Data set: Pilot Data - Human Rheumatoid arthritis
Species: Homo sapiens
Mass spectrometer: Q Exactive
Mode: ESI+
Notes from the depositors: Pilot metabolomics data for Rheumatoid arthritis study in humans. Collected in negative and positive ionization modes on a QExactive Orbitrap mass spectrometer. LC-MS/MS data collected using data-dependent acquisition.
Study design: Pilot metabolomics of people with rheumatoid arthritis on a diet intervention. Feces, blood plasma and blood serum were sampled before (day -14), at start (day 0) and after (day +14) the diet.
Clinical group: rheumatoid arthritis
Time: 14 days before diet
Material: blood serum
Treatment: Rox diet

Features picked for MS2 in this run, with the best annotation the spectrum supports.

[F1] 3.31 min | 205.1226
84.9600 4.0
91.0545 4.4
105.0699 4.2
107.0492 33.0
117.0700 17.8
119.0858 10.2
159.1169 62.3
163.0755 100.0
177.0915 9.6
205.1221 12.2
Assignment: The ion is C13H17O2+. Estimated probability 1.00.
Peak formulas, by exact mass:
  205.1221 precursor
  177.0915 C11H13O2+ (loss of C2H4)
  163.0755 C10H11O2+ (loss of C3H6)
  159.1169 C12H15+ (loss of CH2O2)
  119.0858 C9H11+ (loss of C4H6O2)
  117.0700 C9H9+ (loss of C4H8O2)
  107.0492 C7H7O+ (loss of C6H10O)
  105.0699 C8H9+ (loss of C5H8O2)
  91.0545 C7H7+ (loss of C6H10O2)

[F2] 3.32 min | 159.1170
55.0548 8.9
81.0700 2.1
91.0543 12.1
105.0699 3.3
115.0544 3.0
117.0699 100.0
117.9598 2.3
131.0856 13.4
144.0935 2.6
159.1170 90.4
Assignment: The ion is C12H15+. Possibly formed in the source. Estimated probability 0.99.
Peak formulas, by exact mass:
  159.1170 precursor
  131.0856 C10H11+ (loss of C2H4)
  117.0699 C9H9+ (loss of C3H6)
  91.0543 C7H7+ (loss of C5H8)
  55.0548 C4H7+ (loss of C8H8)

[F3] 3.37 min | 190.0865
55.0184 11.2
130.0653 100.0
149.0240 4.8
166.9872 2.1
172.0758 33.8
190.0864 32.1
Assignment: C11H12NO2+; most likely C11H11NO2 as [M+H]+. No structure assigned. Likely class: Indoles and derivatives. Estimated probability 0.98.
Chance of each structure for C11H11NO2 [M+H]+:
  44% Indole-3-propionic acid, O=C(O)CCc1c[nH]c2ccccc12
  56% not listed
Peak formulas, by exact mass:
  190.0864 precursor
  172.0758 C11H10NO+ (loss of H2O)
  130.0653 C9H8N+ (loss of C2H4O2)
  55.0184 C3H3O+ (loss of C8H9NO)

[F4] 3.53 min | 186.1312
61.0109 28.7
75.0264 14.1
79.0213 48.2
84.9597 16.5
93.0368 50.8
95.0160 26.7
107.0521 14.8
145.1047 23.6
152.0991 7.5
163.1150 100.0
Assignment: Unassigned.

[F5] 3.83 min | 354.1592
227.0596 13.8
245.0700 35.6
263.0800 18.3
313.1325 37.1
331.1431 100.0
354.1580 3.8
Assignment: No annotation.

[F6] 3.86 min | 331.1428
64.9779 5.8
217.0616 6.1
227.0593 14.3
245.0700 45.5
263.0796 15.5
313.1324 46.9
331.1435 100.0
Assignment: Formula only (level 4): ion C14H16FN8O+; adduct uncertain. Possibly an in-source product of F5.
Peak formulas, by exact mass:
  331.1435 precursor
  313.1324 C14H14FN8+ (loss of H2O)
  263.0796 C9H8FN8O+ (loss of C5H8)
  245.0700 C9H6FN8+ (loss of C5H10O)

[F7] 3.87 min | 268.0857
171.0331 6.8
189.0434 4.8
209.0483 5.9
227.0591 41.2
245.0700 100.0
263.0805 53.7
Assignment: Not annotated.

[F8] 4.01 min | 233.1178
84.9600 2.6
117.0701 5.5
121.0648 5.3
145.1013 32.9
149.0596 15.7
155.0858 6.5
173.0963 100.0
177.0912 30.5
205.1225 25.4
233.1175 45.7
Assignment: Level 3: related to the [M+H-H2O]+ ion of Ibuprofen carboxy acid, CC(Cc1ccc(C(C)C(=O)O)cc1)C(=O)O, with +CH2 (+14.0157 Da). Ion formula C14H17O3+. Probably one more CH2 (methylated form or homolog); the site is not known. The formula is firmer than the structure.
Peak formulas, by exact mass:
  233.1175 precursor
  205.1225 C13H17O2+ (loss of CO)
  177.0912 C11H13O2+ (loss of C3H4O)
  173.0963 C12H13O+ (loss of C2H4O2)
  155.0858 C12H11+ (loss of C2H6O3)
  145.1013 C11H13+ (loss of C3H4O3)
  121.0648 C8H9O+ (loss of C6H8O2)
  117.0701 C9H9+ (loss of C5H8O3)

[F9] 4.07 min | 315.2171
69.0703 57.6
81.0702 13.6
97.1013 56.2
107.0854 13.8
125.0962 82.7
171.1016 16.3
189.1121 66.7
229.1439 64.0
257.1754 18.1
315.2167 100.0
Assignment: Ion formula probably C17H31O5+. Estimated probability 0.59.
Peak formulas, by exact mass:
  315.2167 precursor
  257.1754 C14H25O4+ (loss of C3H6O)
  229.1439 C12H21O4+ (loss of C5H10O)
  189.1121 C9H17O4+ (loss of C8H14O)
  171.1016 C9H15O3+ (loss of C8H16O2)
  125.0962 C8H13O+ (loss of C9H18O4)
  107.0854 C8H11+
  97.1013 C7H13+
  81.0702 C6H9+
  69.0703 C5H9+

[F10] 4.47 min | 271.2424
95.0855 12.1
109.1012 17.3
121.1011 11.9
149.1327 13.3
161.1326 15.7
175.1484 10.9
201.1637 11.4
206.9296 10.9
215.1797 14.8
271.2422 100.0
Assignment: The ion is C20H31+. Estimated probability 1.00.
Peak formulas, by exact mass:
  271.2422 precursor
  215.1797 C16H23+ (loss of C4H8)
  201.1637 C15H21+ (loss of C5H10)
  175.1484 C13H19+ (loss of C7H12)
  161.1326 C12H17+ (loss of C8H14)
  149.1327 C11H17+ (loss of C9H14)
  121.1011 C9H13+ (loss of C11H18)
  109.1012 C8H13+ (loss of C12H18)
  95.0855 C7H11+ (loss of C13H20)

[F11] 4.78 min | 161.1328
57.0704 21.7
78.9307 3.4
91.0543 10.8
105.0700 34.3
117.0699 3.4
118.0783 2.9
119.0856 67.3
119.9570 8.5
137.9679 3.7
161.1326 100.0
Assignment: The ion is C12H17+. Likely class: Benzene and substituted derivatives. Estimated probability 1.00.
Peak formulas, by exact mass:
  161.1326 precursor
  119.0856 C9H11+ (loss of C3H6)
  117.0699 C9H9+ (loss of C3H8)
  105.0700 C8H9+ (loss of C4H8)
  91.0543 C7H7+ (loss of C5H10)
  57.0704 C4H9+ (loss of C8H8)

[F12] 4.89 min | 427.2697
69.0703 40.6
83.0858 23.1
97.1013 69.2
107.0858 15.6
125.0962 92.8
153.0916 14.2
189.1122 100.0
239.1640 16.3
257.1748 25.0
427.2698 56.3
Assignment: Ion formula probably C23H39O7+. Estimated probability 0.51.
Peak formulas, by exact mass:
  427.2698 precursor
  257.1748 C14H25O4+ (loss of C9H14O3)
  239.1640 C14H23O3+ (loss of C9H16O4)
  189.1122 C9H17O4+
  153.0916 C9H13O2+
  125.0962 C8H13O+
  107.0858 C8H11+
  97.1013 C7H13+
  83.0858 C6H11+
  69.0703 C5H9+

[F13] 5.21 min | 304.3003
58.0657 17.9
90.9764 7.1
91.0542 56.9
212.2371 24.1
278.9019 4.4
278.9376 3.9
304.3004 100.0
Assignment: The ion is C21H38N+. Likely class: Benzene and substituted derivatives. Estimated probability 1.00.
Peak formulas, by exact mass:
  304.3004 precursor
  212.2371 C14H30N+ (loss of C7H8)
  91.0542 C7H7+
  58.0657 C3H8N+
